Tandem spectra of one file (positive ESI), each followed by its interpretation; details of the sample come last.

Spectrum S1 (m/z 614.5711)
71.0879[11]
95.0871[12]
239.2380[29]
257.2476[18]
267.2684[23]
285.2797[18]
312.2777[12]
313.2742[813] "C19H37O3+"
340.2178[12]
341.3053[850] "C21H41O3+"
577.6796[21]
579.5322[999]
597.5451[86] "C37H73O5+ loss of NH3"
614.5698[136] "C37H76NO5+ precursor"
Result: [M+NH4]+ of DG 16:0_18:0, C37H72O5 (rule-based lipid annotation). Elutes at 505 s.

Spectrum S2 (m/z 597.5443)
239.2365[10]
313.2743[111] "C19H37O3+"
341.3052[121] "C21H41O3+"
579.5330[999] "C37H71O4+ loss of H2O"
597.5475[11] "C37H73O5+ precursor"
Result: C37H73O5+; most likely C37H72O5 as [M+H]+. No structure assigned. Class: Glycerolipids. Confidence 1.00. Elutes at 508 s.

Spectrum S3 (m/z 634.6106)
248.2384[35]
250.2548[32]
250.2733[12]
252.2680[18]
262.2527[357] "C18H32N+"
264.2657[21]
280.2651[46] "C18H34NO+"
586.5856[17]
598.5834[71]
598.6064[33]
616.6005[999] "C41H78NO2+ loss of H2O"
619.5178[48]
619.5524[24]
634.6141[294] "C41H80NO3+ precursor"
Result: C41H80NO3+; most likely C41H79NO3 as [M+H]+. No structure assigned. Confidence 0.99. Elutes at 509 s.

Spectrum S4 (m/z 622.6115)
224.2367[16]
236.2374[196] "C16H30N+"
250.2526[38]
252.2680[53] "C17H34N+"
254.2473[32]
264.2689[482] "C18H34N+"
282.2790[90] "C18H36NO+"
340.3573[16]
574.5875[50]
586.5895[160]
602.6675[13]
604.5995[999]
622.6091[230] "C40H80NO3+ precursor"
Result: Lipid: Cer 40:1;O2 (C40H79NO3, [M+H]+). Elutes at 513 s.

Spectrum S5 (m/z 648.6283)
252.2684[41] "C17H34N+"
264.2688[456] "C18H34N+"
282.2790[75] "C18H36NO+"
600.6053[33]
612.6048[124]
630.6161[999] "C42H80NO2+ loss of H2O"
648.6266[236] "C42H82NO3+ precursor"
Result: Lipid: Cer 18:1;O2/24:1 (C42H81NO3, [M+H]+). Elutes at 514 s.

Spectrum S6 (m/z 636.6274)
250.2527[46] "C17H32N+"
252.2687[54] "C17H34N+"
264.2693[528] "C18H34N+"
282.2795[90] "C18H36NO+"
354.3712[17]
588.6048[37]
600.6083[155] "C41H78NO+ loss of 2 H2O"
616.6445[14]
618.6168[999] "C41H80NO2+ loss of H2O"
636.6279[224] "C41H82NO3+ precursor"
Result: Level 3: Cer 18:1;O2/23:0 | C41H81NO3 | [M+H]+. Elutes at 524 s.

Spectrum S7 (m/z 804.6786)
184.0729[155] "C5H15NO4P+"
267.2753[10]
341.3050[64] "C21H41O3+"
342.3058[27]
343.3148[13]
359.3159[76] "C21H43O4+"
360.3172[42]
427.2542[23]
428.2531[59]
429.2519[106]
483.3832[15] "C25H56O6P+"
484.3852[16]
485.3926[8]
745.4766[10]
769.5541[10]
787.5385[13]
787.5787[17]
804.6821[999] "C46H95NO7P+ precursor"
Result: [M+H]+ of PC O-38:0, C46H94NO7P (rule-based lipid annotation). Elutes at 528 s.

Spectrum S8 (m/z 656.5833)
109.1034[14]
239.2424[22]
309.0437[23]
355.2853[110] "C21H39O4+"
383.3126[690]
397.3260[14]
411.3474[163] "C25H47O4+"
439.3804[212] "C27H51O4+"
467.4125[45] "C29H55O4+"
495.4397[85] "C31H59O4+"
523.4719[190] "C33H63O4+"
551.5017[169] "C35H67O4+"
579.5322[70]
591.3612[28]
621.4116[15]
621.4304[12]
621.5650[57]
656.5756[999]
Result: Lipid: TG 36:0 (C39H74O6, [M+NH4]+). Elutes at 529 s.

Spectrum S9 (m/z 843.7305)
59.0635[24]
184.0736[234] "C5H15NO4P+"
217.0178[59]
218.0209[19]
647.5679[7]
648.5566[31]
649.5598[86]
721.4897[9]
723.5473[15]
783.5571[8]
825.6970[9]
825.7286[7]
840.9442[6]
841.0225[15]
843.7282[999] "C49H100N2O6P+ precursor"
Result: Fragments are those of a sphingomyelin. Mass fits SM 44:1;O2, C49H99N2O6P, as [M+H]+. Only the total of carbons and double bonds is known. Elutes at 530 s.

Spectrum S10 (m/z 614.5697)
313.2744[105] "C19H37O3+"
341.3047[115] "C21H41O3+"
579.5336[999] "C37H71O4+ loss of H2O + NH3"
597.5446[26]
614.5683[73] "C37H76NO5+ precursor"
Result: Tentative composition C37H76NO5+. Elutes at 531 s.

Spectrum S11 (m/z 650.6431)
252.2685[144] "C17H34N+"
264.2683[653] "C18H34N+"
282.2791[233] "C18H36NO+"
368.3883[59] "C24H50NO+"
602.6221[103] "C41H80NO+ loss of CH4O2"
614.6216[358] "C42H80NO+ loss of 2 H2O"
630.6035[35]
632.6299[999]
634.2783[23]
650.6393[273] "C42H84NO3+ precursor"
Result: [M+H]+ of Cer 18:1;O2/24:0, C42H83NO3 (rule-based lipid annotation). Elutes at 538 s.

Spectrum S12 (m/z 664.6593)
264.2690[86] "C18H34N+"
266.2841[39]
278.2850[408] "C19H36N+"
282.2806[14]
296.2948[67] "C19H38NO+"
368.3892[12]
616.6380[31]
628.6375[129] "C43H82NO+ loss of 2 H2O"
646.6489[999] "C43H84NO2+ loss of H2O"
664.6607[198] "C43H86NO3+ precursor"
Result: C43H86NO3+; most likely C43H85NO3 as [M+H]+. No structure assigned. Class: Sphingolipids. Confidence 0.99. Elutes at 546 s.

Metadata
Organism: Homo sapiens
Material: fasted plasma
Method: positive mode QTOF
Clinical group: healthy control
Project: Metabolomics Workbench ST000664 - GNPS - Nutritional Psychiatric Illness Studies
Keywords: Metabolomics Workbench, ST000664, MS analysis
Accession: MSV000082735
